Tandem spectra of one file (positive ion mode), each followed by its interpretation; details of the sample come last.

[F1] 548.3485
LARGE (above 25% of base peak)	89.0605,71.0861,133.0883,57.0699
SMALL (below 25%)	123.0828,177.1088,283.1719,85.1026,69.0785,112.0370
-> The ion is C24H54NO10S+. Estimated probability 0.97. RT 26.1 min.
Peak assignments: 89.0605 C4H9O2+; 85.1026 C6H13+; 71.0861 C5H11+; 57.0699 C4H9+

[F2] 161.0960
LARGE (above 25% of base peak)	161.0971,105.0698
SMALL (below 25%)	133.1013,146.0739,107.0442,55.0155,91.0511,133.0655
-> The ion is C11H13O+. Estimated probability 1.00. RT 27.0 min.
Peak assignments: 161.0971 precursor; 133.1013 C10H13+ (CO lost); 133.0655 C9H9O+ (C2H4 lost); 105.0698 C8H9+ (C3H4O lost)
Structure candidates, most likely first: 2,8-dimethyl-3,4-dihydro-2H-chromen-4-ol, Cc1cccc2c1OC(C)CC2O as [M+H-H2O]+ (4%); 2,6-dimethyl-2H-chromene, Cc1ccc2c(c1)C=CC(C)O2 as [M+H]+ (3%); 2,7-dimethyl-2H-chromene, Cc1ccc2c(c1)OC(C)C=C2 as [M+H]+ (3%); Cc1ccc2c(c1)C(O)C(C)CO2 as [M+H-H2O]+ (in silico) (3%); none of these (87%)

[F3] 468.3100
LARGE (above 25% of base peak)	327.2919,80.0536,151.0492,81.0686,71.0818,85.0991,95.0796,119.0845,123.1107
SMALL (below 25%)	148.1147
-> lysophosphatidylethanolamine; LPE 17:0; C22H46NO7P; [M+H]+. RT 26.5 min.
Peak assignments: 327.2919 C20H39O3+; 119.0845 C9H11+; 81.0686 C6H9+

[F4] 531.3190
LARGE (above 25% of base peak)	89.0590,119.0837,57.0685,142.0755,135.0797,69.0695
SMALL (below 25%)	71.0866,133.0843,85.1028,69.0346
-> The ion is C24H51O10S+. Another ion of the same compound would help confirm this. Estimated probability 0.93. RT 26.1 min.
Peak assignments: 135.0797 C9H11O+; 133.0843 C6H13O3+; 119.0837 C9H11+; 89.0590 C4H9O2+; 85.1028 C6H13+; 71.0866 C5H11+; 69.0695 C5H9+; 69.0346 C4H5O+; 57.0685 C4H9+

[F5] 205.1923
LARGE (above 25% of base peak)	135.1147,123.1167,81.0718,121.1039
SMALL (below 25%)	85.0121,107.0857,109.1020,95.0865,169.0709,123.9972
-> The ion is C15H25+. Estimated probability 1.00. RT 26.6 min.
Peak assignments: 135.1147 C10H15+ (C5H10 lost); 123.1167 C9H15+ (C6H10 lost); 109.1020 C8H13+ (C7H12 lost); 107.0857 C8H11+ (C7H14 lost); 95.0865 C7H11+

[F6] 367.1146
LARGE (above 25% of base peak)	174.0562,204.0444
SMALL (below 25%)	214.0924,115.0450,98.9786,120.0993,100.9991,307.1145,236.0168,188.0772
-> No confident match or formula. RT 26.6 min.

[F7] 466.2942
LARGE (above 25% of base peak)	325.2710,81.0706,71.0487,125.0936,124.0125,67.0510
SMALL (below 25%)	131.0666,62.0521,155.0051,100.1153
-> [M+H]+ of LPE 17:1, C22H44NO7P (rule-based lipid annotation). RT 26.3 min.
Peak assignments: 325.2710 C20H37O3+; 81.0706 C6H9+; 71.0487 C4H7O+

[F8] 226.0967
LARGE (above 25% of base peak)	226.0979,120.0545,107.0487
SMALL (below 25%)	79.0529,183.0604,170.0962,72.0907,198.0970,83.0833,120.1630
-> Drometrizole, Cc1ccc(O)c(-n2nc3ccccc3n2)c1; C13H11N3O, [M+H]+. No standard was run. Estimated probability 0.91. RT 27.1 min.
Peak assignments: 226.0979 precursor; 170.0962 C12H12N+ (CN2O lost); 120.0545 C6H6N3+; 107.0487 C7H7O+; 79.0529 C6H7+
Structure candidates for C13H11N3O [M+H]+, most likely first: Drometrizole, Cc1ccc(O)c(-n2nc3ccccc3n2)c1 (91%); none of these (9%)

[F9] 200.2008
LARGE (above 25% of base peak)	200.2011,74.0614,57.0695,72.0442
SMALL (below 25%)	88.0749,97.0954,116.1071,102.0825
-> Ion C12H26NO+, likely [M+H]+ of C12H25NO; structure open. Estimated probability 0.97. RT 26.5 min.
Peak assignments: 200.2011 precursor; 116.1071 C6H14NO+ (C6H12 lost); 88.0749 C4H10NO+; 74.0614 C3H8NO+; 72.0442 C3H6NO+; 57.0695 C4H9+
Structure candidates for C12H25NO [M+H]+, most likely first: Dodecanamide, CCCCCCCCCCCC(N)=O (49%); none of these (51%)

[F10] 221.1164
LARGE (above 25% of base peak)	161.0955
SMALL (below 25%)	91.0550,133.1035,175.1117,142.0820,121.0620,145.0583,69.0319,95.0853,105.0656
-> The ion is C13H17O3+. Estimated probability 1.00. RT 27.0 min.
Peak assignments: 175.1117 C12H15O+ (CH2O2 lost); 161.0955 C11H13O+ (C2H4O2 lost); 91.0550 C7H7+

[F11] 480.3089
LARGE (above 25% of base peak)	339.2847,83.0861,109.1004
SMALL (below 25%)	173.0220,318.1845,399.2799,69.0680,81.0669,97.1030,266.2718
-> lysophosphatidylethanolamine; LPE 18:1; C23H46NO7P; [M+H]+. RT 26.4 min.
Peak assignments: 318.1845 C15H29NO4P+; 109.1004 C8H13+; 83.0861 C6H11+; 69.0680 C5H9+

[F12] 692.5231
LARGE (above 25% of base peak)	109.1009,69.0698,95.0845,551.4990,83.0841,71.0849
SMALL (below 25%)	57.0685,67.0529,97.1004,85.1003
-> PE 32:0, C37H74NO8P, [M+H]+; phosphatidylethanolamine by its class-specific fragments. RT 27.1 min.
Peak assignments: 551.4990 C35H67O4+; 109.1009 C8H13+; 97.1004 C7H13+; 95.0845 C7H11+; 85.1003 C6H13+; 83.0841 C6H11+; 71.0849 C5H11+; 69.0698 C5H9+; 67.0529 C5H7+; 57.0685 C4H9+

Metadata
Source: Streptomyces sp.
MS platform: 6530A Q-TOF LC/MS
Study design: Extracts of environmental Streptomyces and Nocardia actinobacterial isolates from Mexico were profiled by LC-MS/MS for natural products discovery. The design is a survey of isolates without treatment groups.
Latitude and longitude as deposited: 18.06 N, 89.48 W
Project: Mexican Actinobacterial Isolates
